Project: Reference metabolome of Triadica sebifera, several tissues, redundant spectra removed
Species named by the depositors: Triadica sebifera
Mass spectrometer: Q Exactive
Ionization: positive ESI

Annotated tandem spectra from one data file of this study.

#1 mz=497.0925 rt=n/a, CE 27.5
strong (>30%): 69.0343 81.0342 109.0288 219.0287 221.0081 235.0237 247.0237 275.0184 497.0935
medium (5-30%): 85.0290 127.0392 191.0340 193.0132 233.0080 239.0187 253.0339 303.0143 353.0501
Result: The ion is C21H21O14+.
Peaks:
- 497.0935: C21H21O14+ precursor
- 353.0501: C15H13O10+
- 275.0184: C13H7O7+
- 253.0339: C11H9O7+
- 247.0237: C12H7O6+
- 239.0187: C10H7O7+
- 235.0237: C11H7O6+
- 219.0287: C11H7O5+
- 193.0132: C9H5O5+
- 191.0340: C10H7O4+
- 127.0392: C6H7O3+
- 109.0288: C6H5O2+
- 85.0290: C4H5O2+
- 81.0342: C5H5O+
- 69.0343: C4H5O+

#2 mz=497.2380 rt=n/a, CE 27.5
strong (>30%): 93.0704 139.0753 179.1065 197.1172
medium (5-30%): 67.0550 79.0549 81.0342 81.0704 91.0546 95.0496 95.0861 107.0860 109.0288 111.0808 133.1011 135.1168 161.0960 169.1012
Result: The ion is C25H37O10+.
Peaks:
- 197.1172: C11H17O3+
- 179.1065: C11H15O2+
- 169.1012: C13H13+
- 161.0960: C11H13O+
- 139.0753: C8H11O2+
- 135.1168: C10H15+
- 133.1011: C10H13+
- 111.0808: C7H11O+
- 109.0288: C6H5O2+
- 107.0860: C8H11+
- 95.0861: C7H11+
- 95.0496: C6H7O+
- 93.0704: C7H9+
- 91.0546: C7H7+
- 81.0704: C6H9+
- 81.0342: C5H5O+
- 79.0549: C6H7+
- 67.0550: C5H7+

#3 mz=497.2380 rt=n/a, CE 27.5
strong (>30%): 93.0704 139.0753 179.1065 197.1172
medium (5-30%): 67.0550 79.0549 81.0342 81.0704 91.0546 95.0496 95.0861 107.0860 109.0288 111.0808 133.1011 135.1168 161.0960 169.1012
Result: The ion is C25H37O10+.
Peaks:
- 197.1172: C11H17O3+
- 179.1065: C11H15O2+
- 169.1012: C13H13+
- 161.0960: C11H13O+
- 139.0753: C8H11O2+
- 135.1168: C10H15+
- 133.1011: C10H13+
- 111.0808: C7H11O+
- 109.0288: C6H5O2+
- 107.0860: C8H11+
- 95.0861: C7H11+
- 95.0496: C6H7O+
- 93.0704: C7H9+
- 91.0546: C7H7+
- 81.0704: C6H9+
- 81.0342: C5H5O+
- 79.0549: C6H7+
- 67.0550: C5H7+

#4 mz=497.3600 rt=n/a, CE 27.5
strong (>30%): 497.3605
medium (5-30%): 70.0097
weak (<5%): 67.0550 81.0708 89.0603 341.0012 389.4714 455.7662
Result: No confident match or formula.

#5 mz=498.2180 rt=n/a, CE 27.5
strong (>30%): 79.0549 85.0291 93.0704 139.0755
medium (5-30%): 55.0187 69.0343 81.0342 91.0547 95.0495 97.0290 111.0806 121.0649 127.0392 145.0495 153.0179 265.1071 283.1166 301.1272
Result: C20H36NO13+; most likely C20H32O13 as [M+NH4]+. No structure assigned.
Peaks:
- 265.1071: C14H17O5+
- 153.0179: C7H5O4+
- 145.0495: C6H9O4+
- 139.0755: C8H11O2+
- 127.0392: C6H7O3+
- 121.0649: C8H9O+
- 111.0806: C7H11O+
- 97.0290: C5H5O2+
- 95.0495: C6H7O+
- 93.0704: C7H9+
- 91.0547: C7H7+
- 85.0291: C4H5O2+
- 81.0342: C5H5O+
- 79.0549: C6H7+
- 69.0343: C4H5O+
- 55.0187: C3H3O+

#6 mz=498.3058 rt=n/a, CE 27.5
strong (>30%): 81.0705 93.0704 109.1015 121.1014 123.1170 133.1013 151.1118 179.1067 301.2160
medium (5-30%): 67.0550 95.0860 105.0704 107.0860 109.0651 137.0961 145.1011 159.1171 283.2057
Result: C26H44NO8+; most likely C26H40O8 as [M+NH4]+. No structure assigned.
Peaks:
- 301.2160: C20H29O2+
- 179.1067: C11H15O2+
- 159.1171: C12H15+
- 151.1118: C10H15O+
- 145.1011: C11H13+
- 137.0961: C9H13O+
- 133.1013: C10H13+
- 123.1170: C9H15+
- 121.1014: C9H13+
- 109.1015: C8H13+
- 109.0651: C7H9O+
- 107.0860: C8H11+
- 105.0704: C8H9+
- 95.0860: C7H11+
- 93.0704: C7H9+
- 81.0705: C6H9+
- 67.0550: C5H7+

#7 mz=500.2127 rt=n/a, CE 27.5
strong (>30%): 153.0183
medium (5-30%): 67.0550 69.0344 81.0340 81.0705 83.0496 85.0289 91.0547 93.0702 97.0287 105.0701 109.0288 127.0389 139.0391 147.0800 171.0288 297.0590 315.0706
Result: C23H34NO11+; most likely C23H30O11 as [M+NH4]+. No structure assigned.
Peaks:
- 315.0706: C13H15O9+
- 171.0288: C7H7O5+
- 153.0183: C7H5O4+
- 147.0800: C10H11O+
- 139.0391: C7H7O3+
- 127.0389: C6H7O3+
- 109.0288: C6H5O2+
- 105.0701: C8H9+
- 97.0287: C5H5O2+
- 93.0702: C7H9+
- 91.0547: C7H7+
- 85.0289: C4H5O2+
- 83.0496: C5H7O+
- 81.0705: C6H9+
- 81.0340: C5H5O+
- 69.0344: C4H5O+
- 67.0550: C5H7+

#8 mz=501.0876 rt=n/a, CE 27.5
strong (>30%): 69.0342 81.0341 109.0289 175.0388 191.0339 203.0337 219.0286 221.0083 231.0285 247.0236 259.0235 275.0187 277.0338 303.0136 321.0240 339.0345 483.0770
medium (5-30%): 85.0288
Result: The ion is C20H21O15+.
Peaks:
- 483.0770: C20H19O14+ (loss of H2O)
- 339.0345: C14H11O10+
- 321.0240: C14H9O9+
- 277.0338: C13H9O7+
- 275.0187: C13H7O7+
- 259.0235: C13H7O6+
- 247.0236: C12H7O6+
- 231.0285: C12H7O5+
- 219.0286: C11H7O5+
- 203.0337: C11H7O4+
- 191.0339: C10H7O4+
- 175.0388: C10H7O3+
- 109.0289: C6H5O2+
- 85.0288: C4H5O2+
- 81.0341: C5H5O+
- 69.0342: C4H5O+

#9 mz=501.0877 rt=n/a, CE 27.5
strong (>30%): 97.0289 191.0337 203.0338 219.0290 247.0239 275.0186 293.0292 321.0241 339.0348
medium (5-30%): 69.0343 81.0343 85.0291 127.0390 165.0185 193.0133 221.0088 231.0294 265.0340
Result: The ion is C20H21O15+.
Peaks:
- 339.0348: C14H11O10+
- 321.0241: C14H9O9+
- 293.0292: C13H9O8+
- 275.0186: C13H7O7+
- 265.0340: C12H9O7+
- 247.0239: C12H7O6+
- 231.0294: C12H7O5+
- 219.0290: C11H7O5+
- 203.0338: C11H7O4+
- 193.0133: C9H5O5+
- 191.0337: C10H7O4+
- 165.0185: C8H5O4+
- 127.0390: C6H7O3+
- 97.0289: C5H5O2+
- 85.0291: C4H5O2+
- 81.0343: C5H5O+
- 69.0343: C4H5O+

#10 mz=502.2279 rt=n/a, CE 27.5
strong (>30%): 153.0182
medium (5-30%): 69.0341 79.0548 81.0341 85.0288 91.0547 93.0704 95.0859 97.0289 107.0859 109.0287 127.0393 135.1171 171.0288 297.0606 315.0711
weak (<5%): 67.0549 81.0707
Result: C23H36NO11+; most likely C23H32O11 as [M+NH4]+. No structure assigned.
Peaks:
- 315.0711: C13H15O9+
- 297.0606: C13H13O8+
- 171.0288: C7H7O5+
- 153.0182: C7H5O4+
- 135.1171: C10H15+
- 127.0393: C6H7O3+
- 109.0287: C6H5O2+
- 107.0859: C8H11+
- 97.0289: C5H5O2+
- 95.0859: C7H11+
- 93.0704: C7H9+
- 91.0547: C7H7+
- 85.0288: C4H5O2+
- 81.0707: C6H9+
- 81.0341: C5H5O+
- 79.0548: C6H7+
- 69.0341: C4H5O+
- 67.0549: C5H7+

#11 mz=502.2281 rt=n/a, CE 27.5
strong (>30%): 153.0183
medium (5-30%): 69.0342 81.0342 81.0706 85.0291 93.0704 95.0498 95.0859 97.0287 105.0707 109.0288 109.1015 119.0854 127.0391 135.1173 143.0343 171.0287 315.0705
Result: C23H36NO11+; most likely C23H32O11 as [M+NH4]+. No structure assigned.
Peaks:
- 315.0705: C13H15O9+
- 171.0287: C7H7O5+
- 153.0183: C7H5O4+
- 143.0343: C6H7O4+
- 135.1173: C10H15+
- 127.0391: C6H7O3+
- 119.0854: C9H11+
- 109.1015: C8H13+
- 109.0288: C6H5O2+
- 105.0707: C8H9+
- 97.0287: C5H5O2+
- 95.0859: C7H11+
- 95.0498: C6H7O+
- 93.0704: C7H9+
- 85.0291: C4H5O2+
- 81.0706: C6H9+
- 81.0342: C5H5O+
- 69.0342: C4H5O+

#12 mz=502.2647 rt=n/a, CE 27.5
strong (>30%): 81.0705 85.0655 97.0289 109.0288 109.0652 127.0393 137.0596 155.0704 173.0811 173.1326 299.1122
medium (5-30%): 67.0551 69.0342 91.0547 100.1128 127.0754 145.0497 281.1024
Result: C24H40NO10+; most likely C24H36O10 as [M+NH4]+. No structure assigned.
Peaks:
- 299.1122: C14H19O7+
- 281.1024: C14H17O6+
- 173.1326: C13H17+
- 173.0811: C8H13O4+
- 155.0704: C8H11O3+
- 145.0497: C6H9O4+
- 137.0596: C8H9O2+
- 127.0754: C7H11O2+
- 127.0393: C6H7O3+
- 109.0652: C7H9O+
- 109.0288: C6H5O2+
- 97.0289: C5H5O2+
- 91.0547: C7H7+
- 85.0655: C5H9O+
- 81.0705: C6H9+
- 69.0342: C4H5O+
- 67.0551: C5H7+
